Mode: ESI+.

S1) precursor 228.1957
(81.070,315) [C6H9+ loss of C7H17NO2]
(83.086,349) [C6H11+ loss of C7H15NO2]
(85.065,54) [C5H9O+ loss of C8H17NO]
(93.070,59) [C7H9+ loss of C6H17NO2]
(95.086,999) [C7H11+ loss of C6H15NO2]
(97.065,55) [C6H9O+ loss of C7H17NO]
(97.102,397) [C7H13+ loss of C6H13NO2]
(109.101,665) [C8H13+ loss of C5H13NO2]
(111.081,55) [C7H11O+ loss of C6H15NO]
(119.086,211) [C9H11+ loss of C4H15NO2]
(133.101,195) [C10H13+ loss of C3H13NO2]
(137.096,123)
(147.116,49) [C11H15+ loss of C2H11NO2]
(149.132,69) [C11H17+ loss of C2H9NO2]
(151.148,134) [C11H19+ loss of C2H7NO2]
(175.148,631) [C13H19+ loss of 2 H2O + NH3]
(193.158,186) [C13H21O+ loss of H2O + NH3]
Call: Composition C13H26NO2+; not identified further. Class: Fatty Acyls. RT = 4.3 min

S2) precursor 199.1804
(83.086,270) [C6H11+ loss of C5H12N2O]
(84.960,49)
(95.086,60) [C7H11+ loss of C4H12N2O]
(97.102,52) [C7H13+ loss of C4H10N2O]
(100.076,592) [C5H10NO+ loss of C6H13N]
(105.034,45)
(109.101,49) [C8H13+ loss of C3H10N2O]
(111.117,622) [C8H15+ loss of C3H8N2O]
(117.102,54) [C5H13N2O+ loss of C6H10]
(158.153,56) [C9H20NO+ loss of C2H3N]
(163.148,53)
(193.949,53)
(199.181,999) [C11H23N2O+ (precursor)]
Call: Tentative composition C11H23N2O+. Another ion of the same compound would help confirm this. RT = 4.4 min

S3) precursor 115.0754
(90.948,225)
(91.949,213)
(92.000,108)
(97.065,999) [C6H9O+ loss of H2O]
(115.076,365) [C6H11O2+ (precursor)]
Call: C6H11O2+; most likely C6H10O2 as [M+H]+. No structure assigned. RT = 4.4 min.
Structure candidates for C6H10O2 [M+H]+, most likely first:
  2-Hexenoic acid, CCCC=CC(=O)O (0.13)
  Hexane-2,5-dione, CC(=O)CCC(C)=O (0.07)
  4-Methyl-2-pentenoic acid, CC(C)C=CC(=O)O (0.04)
  5-Hexanolide, CC1CCCC(=O)O1 (0.04)
  Cyclopentanecarboxylic acid, O=C(O)C1CCCC1 (0.03)
  other (0.69)

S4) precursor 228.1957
(81.070,307) [C6H9+ loss of C7H17NO2]
(83.086,461) [C6H11+ loss of C7H15NO2]
(84.960,47)
(85.065,61) [C5H9O+ loss of C8H17NO]
(93.070,167) [C7H9+ loss of C6H17NO2]
(95.086,999) [C7H11+ loss of C6H15NO2]
(97.065,93) [C6H9O+ loss of C7H17NO]
(97.101,359) [C7H13+ loss of C6H13NO2]
(105.071,45) [C8H9+ loss of C5H17NO2]
(107.086,42) [C8H11+ loss of C5H15NO2]
(109.101,686) [C8H13+ loss of C5H13NO2]
(111.081,167) [C7H11O+ loss of C6H15NO]
(119.086,228) [C9H11+ loss of C4H15NO2]
(121.101,48) [C9H13+ loss of C4H13NO2]
(123.081,52) [C8H11O+ loss of C5H15NO]
(123.116,45) [C9H15+ loss of C4H11NO2]
(133.101,254) [C10H13+ loss of C3H13NO2]
(135.117,81) [C10H15+ loss of C3H11NO2]
(137.096,100)
(145.018,41)
(147.117,172) [C11H15+ loss of C2H11NO2]
(149.133,81) [C11H17+ loss of C2H9NO2]
(151.148,83) [C11H19+ loss of C2H7NO2]
(159.069,47)
(175.148,692) [C13H19+ loss of 2 H2O + NH3]
(193.159,182) [C13H21O+ loss of H2O + NH3]
(203.018,42)
(211.170,53) [C13H23O2+ loss of NH3]
Call: Composition C13H26NO2+; not identified further. Class: Fatty Acyls. RT = 4.5 min

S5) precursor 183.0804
(105.034,999) [C7H5O+ benzoyl]
(113.964,100)
(141.959,41)
(183.080,270) [C13H11O+ (precursor)]
Call: Benzophenone, O=C(c1ccccc1)c1ccccc1; C13H10O, [M+H]+. No standard was run. Class: Benzene and substituted derivatives. RT = 4.9 min.
Structure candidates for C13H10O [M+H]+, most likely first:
  Benzophenone, O=C(c1ccccc1)c1ccccc1 (0.94)
  other (0.06)

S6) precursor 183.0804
(105.034,999) [C7H5O+ benzoyl]
(113.964,136)
(141.959,52)
(183.080,266) [C13H11O+ (precursor)]
Call: Benzophenone, O=C(c1ccccc1)c1ccccc1; C13H10O, [M+H]+. No standard was run. Class: Benzene and substituted derivatives. RT = 5.1 min.
Structure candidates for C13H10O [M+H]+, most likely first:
  Benzophenone, O=C(c1ccccc1)c1ccccc1 (0.91)
  other (0.09)

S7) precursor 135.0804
(91.055,126) [C7H7+ loss of C2H4O]
(93.071,59) [C7H9+ loss of C2H2O]
(95.050,48) [C6H7O+ loss of C3H4]
(105.070,93) [C8H9+ loss of CH2O]
(107.049,141) [C7H7O+ loss of C2H4]
(107.086,999) [C8H11+ loss of CO]
(135.081,237) [C9H11O+ (precursor)]
Call: Composition C9H11O+; not identified further. Class: Benzene and substituted derivatives. RT = 5.1 min

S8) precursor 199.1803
(81.070,48) [C6H9+ loss of C5H14N2O]
(83.086,115) [C6H11+ loss of C5H12N2O]
(84.960,70)
(93.070,60) [C7H9+ loss of C4H14N2O]
(97.102,114) [C7H13+ loss of C4H10N2O]
(100.076,838) [C5H10NO+ loss of C6H13N]
(105.034,75)
(111.117,690) [C8H15+ loss of C3H8N2O]
(163.148,84)
(181.159,77)
(199.181,999) [C11H23N2O+ (precursor)]
Call: Tentative composition C11H23N2O+. Another ion of the same compound would help confirm this. RT = 5.4 min

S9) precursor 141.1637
(81.070,88)
(85.102,999) [C6H13+ loss of C4H8]
(95.086,182)
(112.968,57)
(113.964,72)
(116.972,110)
(118.967,139)
(126.972,70)
(128.951,44)
Call: Composition C10H21+; not identified further. RT = 5.4 min

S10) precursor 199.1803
(83.086,159) [C6H11+ loss of C5H12N2O]
(100.076,770) [C5H10NO+ loss of C6H13N]
(107.086,49) [C8H11+ loss of C3H12N2O]
(111.117,684) [C8H15+ loss of C3H8N2O]
(117.103,42) [C5H13N2O+ loss of C6H10]
(163.149,35)
(199.181,999) [C11H23N2O+ (precursor)]
Call: Tentative composition C11H23N2O+. Another ion of the same compound would help confirm this. RT = 5.8 min

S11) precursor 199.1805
(83.086,183) [C6H11+ loss of C5H12N2O]
(93.070,85) [C7H9+ loss of C4H14N2O]
(95.086,52) [C7H11+ loss of C4H12N2O]
(97.102,70) [C7H13+ loss of C4H10N2O]
(100.076,770) [C5H10NO+ loss of C6H13N]
(111.117,627) [C8H15+ loss of C3H8N2O]
(121.102,53) [C9H13+ loss of C2H10N2O]
(164.828,39)
(173.083,52)
(182.796,38)
(199.181,999) [C11H23N2O+ (precursor)]
Call: Tentative composition C11H23N2O+. Another ion of the same compound would help confirm this. RT = 5.9 min

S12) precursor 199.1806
(81.070,60) [C6H9+ loss of C5H14N2O]
(83.086,97) [C6H11+ loss of C5H12N2O]
(97.102,83) [C7H13+ loss of C4H10N2O]
(100.076,658) [C5H10NO+ loss of C6H13N]
(107.086,38) [C8H11+ loss of C3H12N2O]
(111.117,609) [C8H15+ loss of C3H8N2O]
(117.103,41) [C5H13N2O+ loss of C6H10]
(142.060,43)
(164.078,45)
(199.180,999) [C11H23N2O+ (precursor)]
Call: Tentative composition C11H23N2O+. Another ion of the same compound would help confirm this. RT = 6.0 min

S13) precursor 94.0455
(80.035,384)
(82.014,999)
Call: Unknown. RT = 6.2 min

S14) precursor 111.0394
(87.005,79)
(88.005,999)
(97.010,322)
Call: Unknown. RT = 6.2 min

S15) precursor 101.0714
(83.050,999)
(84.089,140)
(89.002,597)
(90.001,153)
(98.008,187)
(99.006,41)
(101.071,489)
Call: No confident match or formula. RT = 6.3 min

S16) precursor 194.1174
(135.044,375) [C8H7O2+ loss of C3H9N]
(141.970,135)
(170.973,147)
(194.117,999) [C11H16NO2+ (precursor)]
Call: Composition C11H16NO2+; not identified further. RT = 6.3 min

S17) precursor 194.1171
(135.044,379) [C8H7O2+ loss of C3H9N]
(141.970,106)
(170.973,126)
(194.117,999) [C11H16NO2+ (precursor)]
Call: Composition C11H16NO2+; not identified further. RT = 6.4 min

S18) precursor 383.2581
(95.086,105) [C7H11+]
(109.065,52) [C7H9O+]
(155.070,91) [C8H11O3+]
(179.070,135) [C10H11O3+]
(179.107,199) [C11H15O2+]
(193.086,150) [C11H13O3+ loss of C14H22]
(208.109,999) [C12H16O3+•]
Call: Tentative composition C25H35O3+. Class: Prenol lipids. RT = 6.4 min

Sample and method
Sample origin: Streptomyces albus
Instrument: Q Exactive
Preparation in this study: Grown on ISP2 agar for 6 days; extracted with butanol or methanol; analysed on a Q Exactive.
Sample: medium: ISP2 agar; strain: ATCC 21838; time: 6 days
Project: Streptomyces albus ATCC 21838
Repository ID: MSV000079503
